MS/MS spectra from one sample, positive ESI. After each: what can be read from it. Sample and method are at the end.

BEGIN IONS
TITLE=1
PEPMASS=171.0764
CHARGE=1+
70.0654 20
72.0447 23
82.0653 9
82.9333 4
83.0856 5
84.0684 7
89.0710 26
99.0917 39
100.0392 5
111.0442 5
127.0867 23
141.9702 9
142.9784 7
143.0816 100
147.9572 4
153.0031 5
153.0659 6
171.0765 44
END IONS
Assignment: Ion formula C7H11N2O3+; adduct and structure open. Estimated probability 1.00. Observed at 2.5 min.
Assigned peaks: m/z 70.0654 C4H8N+; m/z 72.0447 C3H6NO+; m/z 82.0653 C5H8N+; m/z 83.0856 C6H11+; m/z 89.0710 C3H9N2O+; m/z 99.0917 C5H11N2+; m/z 100.0392 C4H6NO2+; m/z 111.0442 C6H7O2+; m/z 127.0867 C6H11N2O+; m/z 143.0816 C6H11N2O2+; m/z 153.0659 C7H9N2O2+; m/z 171.0765 C7H11N2O3+ precursor

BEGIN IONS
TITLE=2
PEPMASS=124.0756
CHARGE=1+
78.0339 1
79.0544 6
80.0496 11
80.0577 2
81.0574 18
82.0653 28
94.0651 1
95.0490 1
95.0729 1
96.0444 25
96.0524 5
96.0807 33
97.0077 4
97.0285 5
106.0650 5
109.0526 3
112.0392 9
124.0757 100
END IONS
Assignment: Ion formula C7H10NO+; adduct and structure open. Estimated probability 1.00. Observed at 0.6 min.
Assigned peaks: m/z 79.0544 C6H7+; m/z 80.0496 C5H6N+; m/z 82.0653 C5H8N+; m/z 96.0444 C5H6NO+; m/z 96.0807 C6H10N+; m/z 106.0650 C7H8N+; m/z 124.0757 C7H10NO+ precursor

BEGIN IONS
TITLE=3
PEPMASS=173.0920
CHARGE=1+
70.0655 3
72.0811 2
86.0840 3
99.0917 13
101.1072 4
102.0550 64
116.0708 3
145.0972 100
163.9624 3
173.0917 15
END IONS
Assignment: Ion formula C7H13N2O3+; adduct and structure open. Estimated probability 1.00. Observed at 1.1 min.
Assigned peaks: m/z 99.0917 C5H11N2+; m/z 101.1072 C5H13N2+; m/z 102.0550 C4H8NO2+; m/z 145.0972 C6H13N2O2+; m/z 173.0917 C7H13N2O3+ precursor

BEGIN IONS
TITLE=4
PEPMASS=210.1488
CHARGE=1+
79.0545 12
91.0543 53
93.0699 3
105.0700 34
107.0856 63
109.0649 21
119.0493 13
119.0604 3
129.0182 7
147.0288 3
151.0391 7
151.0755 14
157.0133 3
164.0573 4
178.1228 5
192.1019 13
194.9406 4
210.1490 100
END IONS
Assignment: Ion formula C12H20NO2+; adduct and structure open. Estimated probability 1.00. Observed at 1.3 min.
Assigned peaks: m/z 79.0545 C6H7+; m/z 91.0543 C7H7+; m/z 93.0699 C7H9+; m/z 105.0700 C8H9+; m/z 107.0856 C8H11+; m/z 109.0649 C7H9O+; m/z 151.0755 C9H11O2+; m/z 178.1228 C11H16NO+; m/z 210.1490 C12H20NO2+ precursor

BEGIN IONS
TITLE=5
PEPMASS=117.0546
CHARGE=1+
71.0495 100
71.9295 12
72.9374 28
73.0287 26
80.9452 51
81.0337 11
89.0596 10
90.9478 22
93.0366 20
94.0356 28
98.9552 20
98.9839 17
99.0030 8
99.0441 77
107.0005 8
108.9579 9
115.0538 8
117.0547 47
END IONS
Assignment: Ion formula C5H9O3+; adduct and structure open. Estimated probability 1.00. Observed at 2.6 min.
Assigned peaks: m/z 71.0495 C4H7O+; m/z 73.0287 C3H5O2+; m/z 81.0337 C5H5O+; m/z 89.0596 C4H9O2+; m/z 99.0441 C5H7O2+; m/z 117.0547 C5H9O3+ precursor

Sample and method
Mass spectrometer: Q Exactive
Run type: blank
Method: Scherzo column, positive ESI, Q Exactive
Study: Tomato Endophyte Positive Mode
Repository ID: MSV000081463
